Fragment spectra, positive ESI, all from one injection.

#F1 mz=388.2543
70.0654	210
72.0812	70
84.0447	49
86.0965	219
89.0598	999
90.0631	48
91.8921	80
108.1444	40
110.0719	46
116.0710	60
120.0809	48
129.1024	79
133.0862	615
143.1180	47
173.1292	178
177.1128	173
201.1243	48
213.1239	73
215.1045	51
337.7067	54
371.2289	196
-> Main product ions: 371.2289 C16H35O9+, 133.0862 C6H13O3+, 89.0598 C4H9O2+. Ion formula C16H38NO9+; adduct and structure open. Class: Organooxygen compounds. Confidence 0.99. Retention time: 2.3 min.

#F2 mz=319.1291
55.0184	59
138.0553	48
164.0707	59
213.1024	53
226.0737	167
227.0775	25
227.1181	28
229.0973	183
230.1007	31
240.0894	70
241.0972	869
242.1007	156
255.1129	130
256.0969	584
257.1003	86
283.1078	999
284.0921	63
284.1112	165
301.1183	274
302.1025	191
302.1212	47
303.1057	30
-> C16H19N2O5+; most likely C16H18N2O5 as [M+H]+. No structure assigned. Confidence 0.98. Retention time: 2.9 min.
Ranked candidates for C16H18N2O5 [M+H]+: C=CC1=C(C)C(=O)NC1(O)C=C1NC(=O)C(CCC(=O)O)=C1C (19%); C=CC1=C(C)C(=O)NC1=CC1(O)NC(=O)C(CCC(=O)O)=C1C (8%); C=CC1=C(C)C(O)(C=C2NC(=O)C(CCC(=O)O)=C2C)NC1=O (6%); none of these (67%)

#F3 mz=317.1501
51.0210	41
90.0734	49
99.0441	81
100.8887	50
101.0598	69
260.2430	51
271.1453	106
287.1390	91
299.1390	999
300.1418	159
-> Tentative composition C17H21N2O4+. Confidence 0.53. Retention time: 3.6 min.

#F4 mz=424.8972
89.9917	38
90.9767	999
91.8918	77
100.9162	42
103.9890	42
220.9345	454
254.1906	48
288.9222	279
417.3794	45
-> Unassigned. Retention time: 4.0 min.

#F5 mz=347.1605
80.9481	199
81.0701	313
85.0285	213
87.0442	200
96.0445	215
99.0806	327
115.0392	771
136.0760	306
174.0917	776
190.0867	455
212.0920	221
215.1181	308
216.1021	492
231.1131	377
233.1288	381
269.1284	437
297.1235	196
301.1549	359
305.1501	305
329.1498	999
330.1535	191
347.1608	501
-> C18H23N2O5+; most likely C18H22N2O5 as [M+H]+. No structure assigned. Confidence 0.84. Retention time: 4.0 min.

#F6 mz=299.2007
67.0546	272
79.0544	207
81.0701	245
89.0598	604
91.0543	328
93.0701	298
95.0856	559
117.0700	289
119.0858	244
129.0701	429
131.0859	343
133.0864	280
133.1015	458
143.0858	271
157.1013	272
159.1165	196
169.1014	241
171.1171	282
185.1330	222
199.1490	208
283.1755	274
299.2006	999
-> Ion formula C20H27O2+; adduct and structure open. Confidence 1.00. Retention time: 4.3 min.

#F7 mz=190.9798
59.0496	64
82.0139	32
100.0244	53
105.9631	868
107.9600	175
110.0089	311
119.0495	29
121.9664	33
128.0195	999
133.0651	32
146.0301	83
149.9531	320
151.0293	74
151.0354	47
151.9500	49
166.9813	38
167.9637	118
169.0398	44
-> Unassigned. Retention time: 4.9 min.

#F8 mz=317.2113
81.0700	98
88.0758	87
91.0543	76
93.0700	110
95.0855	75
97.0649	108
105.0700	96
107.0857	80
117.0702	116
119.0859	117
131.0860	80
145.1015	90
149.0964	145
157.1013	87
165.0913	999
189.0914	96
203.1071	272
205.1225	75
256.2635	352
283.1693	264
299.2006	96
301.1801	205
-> Ion formula C20H29O3+; adduct and structure open. Confidence 1.00. Retention time: 4.3 min.
Ranked candidates for C20H28O3 [M+H]+: CC(C)(O)c1ccc2c(c1)CCC1C(C)(C(=O)O)CCCC21C (21%); 12-hydroxy-kaura-9(11),16-dien-18-oic acid, C=C1CC23CCC4C(C)(C(=O)O)CCCC4(C)C2=CC(O)C1C3 (10%); CC(C)c1ccc2c(c1)C(O)CC1C(C)(C(=O)O)CCCC21C (6%); hydroxyretinoate, CC(C=CC1=C(C)C(O)CCC1(C)C)=CC=CC(C)=CC(=O)O (5%); C=C1C(=O)C23CCC4C(C)(C(=O)O)CCCC4(C)C2CCC1C3 (3%); none of these (55%)

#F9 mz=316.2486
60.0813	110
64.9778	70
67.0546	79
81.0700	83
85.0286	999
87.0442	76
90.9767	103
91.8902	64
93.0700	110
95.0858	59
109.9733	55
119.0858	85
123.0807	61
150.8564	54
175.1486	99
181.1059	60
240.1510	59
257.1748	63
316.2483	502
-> CAR 10:0, C17H33NO4, [M+H]+; acylcarnitine by its class-specific fragments. Retention time: 4.0 min.

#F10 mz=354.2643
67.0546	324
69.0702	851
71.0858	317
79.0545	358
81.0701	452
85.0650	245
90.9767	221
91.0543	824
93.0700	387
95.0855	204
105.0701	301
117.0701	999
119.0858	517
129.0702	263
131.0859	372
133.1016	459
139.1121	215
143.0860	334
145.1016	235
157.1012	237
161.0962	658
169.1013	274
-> Fragments: 117.0701 C9H9+, 91.0543 C7H7+, 69.0702 C5H9+. Ion formula C20H36NO4+; adduct and structure open. Confidence 1.00. Retention time: 5.1 min.

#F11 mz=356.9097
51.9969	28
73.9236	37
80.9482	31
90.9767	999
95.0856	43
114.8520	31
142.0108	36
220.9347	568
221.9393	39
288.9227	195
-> No confident match or formula. Retention time: 3.9 min.

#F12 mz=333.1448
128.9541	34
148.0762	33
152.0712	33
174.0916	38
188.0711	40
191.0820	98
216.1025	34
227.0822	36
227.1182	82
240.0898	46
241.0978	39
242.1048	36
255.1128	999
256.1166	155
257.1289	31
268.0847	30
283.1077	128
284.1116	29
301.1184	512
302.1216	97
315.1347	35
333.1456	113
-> Fragments: 301.1184 C16H17N2O4+, 283.1077 C16H15N2O3+, 255.1128 C15H15N2O2+, 191.0820 C10H11N2O2+. C17H21N2O5+; most likely C17H20N2O5 as [M+H]+. No structure assigned. Confidence 0.95. Retention time: 3.2 min.

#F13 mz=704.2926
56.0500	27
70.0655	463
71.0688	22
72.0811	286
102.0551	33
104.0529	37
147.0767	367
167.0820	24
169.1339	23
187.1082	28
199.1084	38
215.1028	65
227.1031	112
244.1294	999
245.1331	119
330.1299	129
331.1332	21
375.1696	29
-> Ion formula C28H46N7O12S+; adduct and structure open. Class: Carboxylic acids and derivatives. Confidence 0.97. Retention time: 2.4 min.

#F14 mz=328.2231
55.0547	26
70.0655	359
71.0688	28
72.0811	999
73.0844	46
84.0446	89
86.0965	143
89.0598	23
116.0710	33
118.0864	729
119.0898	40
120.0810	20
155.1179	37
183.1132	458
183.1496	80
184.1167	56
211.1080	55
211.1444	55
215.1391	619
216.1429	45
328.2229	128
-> Main product ions: 215.1391 C10H19N2O3+, 183.1132 C9H15N2O2+, 118.0864 C5H12NO2+, 72.0811 C4H10N+. C16H30N3O4+; most likely C16H29N3O4 as [M+H]+. No structure assigned. Class: Carboxylic acids and derivatives. Confidence 0.96. Retention time: 2.3 min.

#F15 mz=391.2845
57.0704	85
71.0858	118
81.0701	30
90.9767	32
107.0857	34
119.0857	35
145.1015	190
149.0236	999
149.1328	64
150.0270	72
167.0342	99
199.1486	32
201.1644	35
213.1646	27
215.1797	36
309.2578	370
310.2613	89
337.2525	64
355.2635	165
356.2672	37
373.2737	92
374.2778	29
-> Peaks explained: 309.2578 C23H33+, 149.0236 C8H5O3+. [M+H]+ of C24H38O4. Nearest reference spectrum 12-Ketolithocholic acid, CC(CCC(=O)O)C1CCC2C3CCC4CC(O)CCC4(C)C3CC(=O)C12C; the fit is partial, so an isomer is as likely. Class: Lipids and lipid-like molecules > Steroids and steroid derivatives. Retention time: 4.7 min.

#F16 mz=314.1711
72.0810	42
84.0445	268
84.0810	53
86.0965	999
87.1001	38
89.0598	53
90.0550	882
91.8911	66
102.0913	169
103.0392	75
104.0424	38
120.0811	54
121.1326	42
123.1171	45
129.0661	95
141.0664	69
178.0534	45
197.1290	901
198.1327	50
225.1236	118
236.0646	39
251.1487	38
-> Fragments: 225.1236 C11H17N2O3+, 197.1290 C10H17N2O2+, 102.0913 C5H12NO+, 90.0550 C3H8NO2+, 86.0965 C5H12N+, 84.0445 C4H6NO+. Ion formula C14H24N3O5+; adduct and structure open. Confidence 1.00. Retention time: 2.2 min.

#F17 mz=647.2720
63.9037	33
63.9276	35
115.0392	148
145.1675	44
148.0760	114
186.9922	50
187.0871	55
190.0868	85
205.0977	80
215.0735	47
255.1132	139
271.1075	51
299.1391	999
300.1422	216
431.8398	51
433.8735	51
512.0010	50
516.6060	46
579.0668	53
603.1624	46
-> Not annotated. Retention time: 4.6 min.

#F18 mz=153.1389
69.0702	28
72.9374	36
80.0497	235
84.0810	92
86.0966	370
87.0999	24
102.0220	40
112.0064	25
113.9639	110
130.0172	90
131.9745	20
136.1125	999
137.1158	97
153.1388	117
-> Ion formula C9H17N2+; adduct and structure open. Possibly formed in the source. Confidence 0.98. Retention time: 2.2 min.

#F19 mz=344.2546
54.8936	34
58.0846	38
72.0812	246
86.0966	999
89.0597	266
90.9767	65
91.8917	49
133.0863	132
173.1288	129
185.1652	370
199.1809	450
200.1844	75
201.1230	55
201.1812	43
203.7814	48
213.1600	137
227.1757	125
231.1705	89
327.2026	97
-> C17H34N3O4+; most likely C17H33N3O4 as [M+H]+. No structure assigned. Class: Polypeptides. Confidence 0.92. Retention time: 2.7 min.

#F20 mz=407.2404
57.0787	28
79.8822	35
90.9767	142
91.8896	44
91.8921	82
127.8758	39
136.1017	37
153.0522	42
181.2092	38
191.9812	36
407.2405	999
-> Unassigned. Retention time: 4.3 min.

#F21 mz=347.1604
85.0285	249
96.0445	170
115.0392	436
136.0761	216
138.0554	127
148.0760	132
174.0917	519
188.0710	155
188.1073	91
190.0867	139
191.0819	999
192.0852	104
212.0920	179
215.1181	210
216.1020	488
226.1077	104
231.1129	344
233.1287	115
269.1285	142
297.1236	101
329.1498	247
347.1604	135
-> Tentative composition C18H23N2O5+. Confidence 0.75. Retention time: 3.6 min.

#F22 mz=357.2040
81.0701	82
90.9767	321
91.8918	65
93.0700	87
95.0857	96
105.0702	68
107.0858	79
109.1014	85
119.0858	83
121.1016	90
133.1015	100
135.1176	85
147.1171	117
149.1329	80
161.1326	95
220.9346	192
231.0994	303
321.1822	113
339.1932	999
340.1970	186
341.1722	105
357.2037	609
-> Fragment formulas: 341.1722 C19H26NaO4+, 339.1932 C20H28NaO3+, 231.0994 C12H16NaO3+, 147.1171 C11H15+. C20H30NaO4+; most likely C20H30O4 as [M+Na]+. No structure assigned. Confidence 1.00. Retention time: 4.3 min.
Ranked candidates for C20H30O4 [M+Na]+: Prostaglandin J2, CCCCCC(O)C=CC1C(=O)C=CC1CC=CCCCC(=O)O (9%); PGE2 1,15-lactone, CCCCCC1C=CC2C(O)CC(=O)C2CC=CCCCC(=O)O1 (6%); none of these (85%)

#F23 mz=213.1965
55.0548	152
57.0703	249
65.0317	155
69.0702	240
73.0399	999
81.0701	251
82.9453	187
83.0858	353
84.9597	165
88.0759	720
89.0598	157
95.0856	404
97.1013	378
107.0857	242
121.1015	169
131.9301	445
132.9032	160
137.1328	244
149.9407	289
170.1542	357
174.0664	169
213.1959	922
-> C12H25N2O+; most likely C12H24N2O as [M+H]+. No structure assigned. Confidence 0.91. Retention time: 4.5 min.

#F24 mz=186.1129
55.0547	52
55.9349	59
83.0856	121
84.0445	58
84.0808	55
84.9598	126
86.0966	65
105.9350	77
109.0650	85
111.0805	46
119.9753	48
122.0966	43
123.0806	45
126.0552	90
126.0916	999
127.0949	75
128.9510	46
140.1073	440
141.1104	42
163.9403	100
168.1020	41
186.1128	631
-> C9H16NO3+; most likely C9H15NO3 as [M+H]+. No structure assigned. Confidence 0.93. Retention time: 2.6 min.

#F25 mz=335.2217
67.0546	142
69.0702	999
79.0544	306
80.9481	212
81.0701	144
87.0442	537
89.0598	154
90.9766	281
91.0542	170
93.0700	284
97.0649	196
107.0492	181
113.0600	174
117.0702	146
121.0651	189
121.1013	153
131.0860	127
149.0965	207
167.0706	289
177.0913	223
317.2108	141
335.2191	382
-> Fragments: 177.0913 C11H13O2+, 167.0706 C9H11O3+, 93.0700 C7H9+, 87.0442 C4H7O2+, 79.0544 C6H7+, 69.0702 C5H9+. Ion formula C20H31O4+; adduct and structure open. Confidence 0.91. Retention time: 4.9 min.

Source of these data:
Sample origin: Homo sapiens
MS platform: Q Exactive
Preparation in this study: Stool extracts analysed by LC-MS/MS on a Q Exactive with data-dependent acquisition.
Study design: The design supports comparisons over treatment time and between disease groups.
This injection: clinical group: ulcerative colitis; material: feces; time: week 2
Title: Untargeted Metabolomics Samples UCSD
Tags: untargeted metabolomics, LCMS
